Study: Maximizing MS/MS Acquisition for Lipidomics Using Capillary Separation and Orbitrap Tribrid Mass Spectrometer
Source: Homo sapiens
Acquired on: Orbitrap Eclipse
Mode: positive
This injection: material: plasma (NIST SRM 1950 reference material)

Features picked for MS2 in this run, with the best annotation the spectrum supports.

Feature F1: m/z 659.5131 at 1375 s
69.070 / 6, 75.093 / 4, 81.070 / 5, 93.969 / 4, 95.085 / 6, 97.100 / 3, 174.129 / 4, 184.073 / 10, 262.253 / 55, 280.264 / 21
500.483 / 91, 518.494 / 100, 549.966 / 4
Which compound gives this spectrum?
Ion formula C36H72N2O6P+; adduct and structure open. Likely class: Organic phosphoric acids and derivatives.
Peak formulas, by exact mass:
  69.070: C5H9+
  81.070: C6H9+
  95.085: C7H11+
  184.073: C5H15NO4P+
  262.253: C18H32N+

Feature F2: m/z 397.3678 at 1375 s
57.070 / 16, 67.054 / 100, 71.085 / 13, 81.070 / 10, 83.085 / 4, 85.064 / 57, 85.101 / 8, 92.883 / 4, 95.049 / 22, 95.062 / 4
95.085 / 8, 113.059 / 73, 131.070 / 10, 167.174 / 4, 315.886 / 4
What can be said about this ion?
Ion formula C25H49O3+; adduct and structure open. Likely class: Fatty Acyls.
Peak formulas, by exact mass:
  57.070: C4H9+
  67.054: C5H7+
  71.085: C5H11+
  81.070: C6H9+
  83.085: C6H11+
  85.064: C5H9O+
  85.101: C6H13+
  95.049: C6H7O+
  95.085: C7H11+
  113.059: C6H9O2+
  131.070: C6H11O3+

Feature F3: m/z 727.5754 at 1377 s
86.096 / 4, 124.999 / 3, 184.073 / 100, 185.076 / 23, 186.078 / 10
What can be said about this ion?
sphingomyelin; SM 36:3;O2; C41H79N2O6P; [M+H]+. Sum composition; the individual chains are not resolved.
Peak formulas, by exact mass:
  86.096: C5H12N+
  184.073: C5H15NO4P+

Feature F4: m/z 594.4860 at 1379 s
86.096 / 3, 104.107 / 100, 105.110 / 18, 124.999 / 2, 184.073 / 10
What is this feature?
Ion formula C32H69NO6P+; adduct and structure open.
Peak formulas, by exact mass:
  104.107: C5H14NO+
  184.073: C5H15NO4P+

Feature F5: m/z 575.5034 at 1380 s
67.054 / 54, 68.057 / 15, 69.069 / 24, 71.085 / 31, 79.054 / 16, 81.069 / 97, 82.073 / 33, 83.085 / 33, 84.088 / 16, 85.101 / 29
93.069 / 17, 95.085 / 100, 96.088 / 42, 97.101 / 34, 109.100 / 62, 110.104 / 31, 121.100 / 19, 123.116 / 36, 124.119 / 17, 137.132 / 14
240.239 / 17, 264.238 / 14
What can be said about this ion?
Ion formula C37H67O4+; adduct and structure open. Likely class: Glycerolipids.
Peak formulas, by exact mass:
  67.054: C5H7+
  69.069: C5H9+
  71.085: C5H11+
  79.054: C6H7+
  81.069: C6H9+
  83.085: C6H11+
  85.101: C6H13+
  93.069: C7H9+
  95.085: C7H11+
  97.101: C7H13+
  109.100: C8H13+
  121.100: C9H13+
  123.116: C9H15+
  137.132: C10H17+

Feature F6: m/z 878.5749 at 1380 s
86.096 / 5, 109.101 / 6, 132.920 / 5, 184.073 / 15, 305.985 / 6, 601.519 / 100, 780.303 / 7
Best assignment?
Lipid: PI 36:3 (C45H81O13P, [M+NH4]+).
Peak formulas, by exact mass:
  109.101: C8H13+
  305.985: C5H9NO12P+
  601.519: C39H69O4+

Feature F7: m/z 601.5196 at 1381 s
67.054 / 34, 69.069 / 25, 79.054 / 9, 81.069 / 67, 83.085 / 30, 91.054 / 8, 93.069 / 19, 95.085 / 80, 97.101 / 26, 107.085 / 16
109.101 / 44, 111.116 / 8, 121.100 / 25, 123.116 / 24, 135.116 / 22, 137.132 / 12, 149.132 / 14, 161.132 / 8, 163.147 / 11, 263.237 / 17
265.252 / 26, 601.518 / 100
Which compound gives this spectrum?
Ion formula C39H69O4+; adduct and structure open. Likely class: Glycerolipids. May be an in-source fragment of F6.
Peak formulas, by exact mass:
  67.054: C5H7+
  69.069: C5H9+
  79.054: C6H7+
  81.069: C6H9+
  83.085: C6H11+
  91.054: C7H7+
  93.069: C7H9+
  95.085: C7H11+
  97.101: C7H13+
  107.085: C8H11+
  109.101: C8H13+
  111.116: C8H15+
  121.100: C9H13+
  123.116: C9H15+
  135.116: C10H15+
  137.132: C10H17+
  149.132: C11H17+
  161.132: C12H17+
  163.147: C12H19+
  263.237: C18H31O+
  265.252: C18H33O+
  601.518: C39H69O4+ precursor

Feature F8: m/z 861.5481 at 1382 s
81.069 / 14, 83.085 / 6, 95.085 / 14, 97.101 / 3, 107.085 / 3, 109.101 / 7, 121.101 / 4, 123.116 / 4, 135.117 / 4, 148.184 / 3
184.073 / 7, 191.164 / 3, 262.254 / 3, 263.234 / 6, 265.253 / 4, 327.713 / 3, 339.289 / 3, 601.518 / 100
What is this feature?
Likely formula C45H81O13P ([M+H]+, ion C45H82O13P+). Likely class: Glycerophospholipids.
Peak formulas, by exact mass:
  81.069: C6H9+
  83.085: C6H11+
  95.085: C7H11+
  109.101: C8H13+
  121.101: C9H13+
  123.116: C9H15+
  135.117: C10H15+
  601.518: C39H69O4+

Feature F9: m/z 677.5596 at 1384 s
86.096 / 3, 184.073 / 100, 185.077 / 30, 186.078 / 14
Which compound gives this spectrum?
[M+H]+ of SM 32:0;O2, C37H77N2O6P (rule-based lipid annotation). Only the total of carbons and double bonds is known.
Peak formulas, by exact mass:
  184.073: C5H15NO4P+

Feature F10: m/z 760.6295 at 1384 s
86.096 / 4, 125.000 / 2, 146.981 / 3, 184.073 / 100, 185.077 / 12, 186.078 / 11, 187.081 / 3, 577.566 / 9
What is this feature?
Unassigned.

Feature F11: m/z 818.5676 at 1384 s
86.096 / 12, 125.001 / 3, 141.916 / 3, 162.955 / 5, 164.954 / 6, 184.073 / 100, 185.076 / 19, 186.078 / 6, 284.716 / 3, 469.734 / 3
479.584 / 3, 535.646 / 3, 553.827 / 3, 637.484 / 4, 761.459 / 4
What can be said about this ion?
Level 4: C47H81NO8P+.
Peak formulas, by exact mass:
  86.096: C5H12N+
  184.073: C5H15NO4P+

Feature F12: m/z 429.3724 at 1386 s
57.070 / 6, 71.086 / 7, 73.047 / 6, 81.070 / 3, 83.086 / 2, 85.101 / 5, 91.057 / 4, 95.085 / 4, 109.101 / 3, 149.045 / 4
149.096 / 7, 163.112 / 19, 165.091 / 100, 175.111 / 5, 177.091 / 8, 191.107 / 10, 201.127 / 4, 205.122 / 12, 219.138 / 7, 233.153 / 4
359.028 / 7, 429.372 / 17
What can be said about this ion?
Ion formula C29H49O2+; adduct and structure open.
Peak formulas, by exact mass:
  57.070: C4H9+
  71.086: C5H11+
  85.101: C6H13+
  95.085: C7H11+
  149.096: C10H13O+
  163.112: C11H15O+
  165.091: C10H13O2+
  175.111: C12H15O+
  177.091: C11H13O2+
  191.107: C12H15O2+
  201.127: C14H17O+
  205.122: C13H17O2+
  219.138: C14H19O2+
  429.372: C29H49O2+ precursor

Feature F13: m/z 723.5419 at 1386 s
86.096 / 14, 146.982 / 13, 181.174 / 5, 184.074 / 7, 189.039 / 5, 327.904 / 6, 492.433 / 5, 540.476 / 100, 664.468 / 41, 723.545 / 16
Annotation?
Lipid SM 34:2;O2 (C39H77N2O6P, [M+Na]+); chains and positions are not fixed.
Peak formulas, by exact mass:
  86.096: C5H12N+
  146.982: C2H5NaO4P+
  540.476: C36H62NO2+
  664.468: C36H68NNaO6P+
  723.545: C39H77N2NaO6P+ precursor

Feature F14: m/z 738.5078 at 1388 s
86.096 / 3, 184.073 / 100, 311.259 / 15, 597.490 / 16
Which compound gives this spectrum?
Ion formula C41H73NO8P+; adduct and structure open. Likely class: Glycerophospholipids.
Peak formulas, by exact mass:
  184.073: C5H15NO4P+

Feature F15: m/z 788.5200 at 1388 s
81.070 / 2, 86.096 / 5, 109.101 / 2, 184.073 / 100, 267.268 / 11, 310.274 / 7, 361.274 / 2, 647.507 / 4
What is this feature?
Level 4: C45H75NO8P+.
Peak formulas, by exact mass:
  86.096: C5H12N+
  184.073: C5H15NO4P+
  267.268: C18H35O+
  310.274: C19H36NO2+

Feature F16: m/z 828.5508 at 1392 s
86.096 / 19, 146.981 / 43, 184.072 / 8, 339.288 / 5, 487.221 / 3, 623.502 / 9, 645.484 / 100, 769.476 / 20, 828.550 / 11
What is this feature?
Likely formula C46H80NO8P ([M+Na]+, ion C46H80NNaO8P+).
Peak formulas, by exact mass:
  86.096: C5H12N+
  146.981: C2H5NaO4P+
  339.288: C21H39O3+
  623.502: C41H67O4+
  769.476: C43H71NaO8P+
  828.550: C46H80NNaO8P+ precursor

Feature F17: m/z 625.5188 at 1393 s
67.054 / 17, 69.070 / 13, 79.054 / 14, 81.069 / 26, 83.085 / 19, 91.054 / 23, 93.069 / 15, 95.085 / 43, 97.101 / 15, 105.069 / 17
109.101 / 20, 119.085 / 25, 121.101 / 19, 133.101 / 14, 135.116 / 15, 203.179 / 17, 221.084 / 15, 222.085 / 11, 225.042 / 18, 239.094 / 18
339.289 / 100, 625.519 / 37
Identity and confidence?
Likely formula C41H70O5 ([M+H-H2O]+, ion C41H69O4+). Likely class: Glycerolipids.
Peak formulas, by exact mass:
  67.054: C5H7+
  69.070: C5H9+
  79.054: C6H7+
  81.069: C6H9+
  83.085: C6H11+
  91.054: C7H7+
  93.069: C7H9+
  95.085: C7H11+
  97.101: C7H13+
  105.069: C8H9+
  109.101: C8H13+
  119.085: C9H11+
  121.101: C9H13+
  133.101: C10H13+
  135.116: C10H15+
  203.179: C15H23+
  339.289: C21H39O3+
  625.519: C41H69O4+ precursor

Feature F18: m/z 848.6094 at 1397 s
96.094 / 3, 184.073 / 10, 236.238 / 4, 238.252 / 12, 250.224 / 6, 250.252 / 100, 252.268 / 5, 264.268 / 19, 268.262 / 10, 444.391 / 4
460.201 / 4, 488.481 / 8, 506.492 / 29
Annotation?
Likely formula C45H85NO13 ([M+H]+, ion C45H86NO13+). Likely class: Sphingolipids.
Peak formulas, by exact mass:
  238.252: C16H32N+
  250.252: C17H32N+
  252.268: C17H34N+
  264.268: C18H34N+
  268.262: C17H34NO+
  488.481: C33H62NO+
  506.492: C33H64NO2+

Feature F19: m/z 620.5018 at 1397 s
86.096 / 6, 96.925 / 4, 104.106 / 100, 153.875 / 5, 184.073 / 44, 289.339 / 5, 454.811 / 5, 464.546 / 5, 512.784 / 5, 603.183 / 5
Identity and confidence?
Lipid LPC O-26:1 (C34H70NO6P, [M+H]+); chains and positions are not fixed.
Peak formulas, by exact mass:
  86.096: C5H12N+
  104.106: C5H14NO+
  184.073: C5H15NO4P+

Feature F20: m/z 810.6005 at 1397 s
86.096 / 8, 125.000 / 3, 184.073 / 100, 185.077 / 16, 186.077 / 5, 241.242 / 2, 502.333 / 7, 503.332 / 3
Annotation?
phosphatidylcholine; PC 38:4; C46H84NO8P; [M+H]+.
Peak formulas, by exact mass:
  86.096: C5H12N+
  184.073: C5H15NO4P+
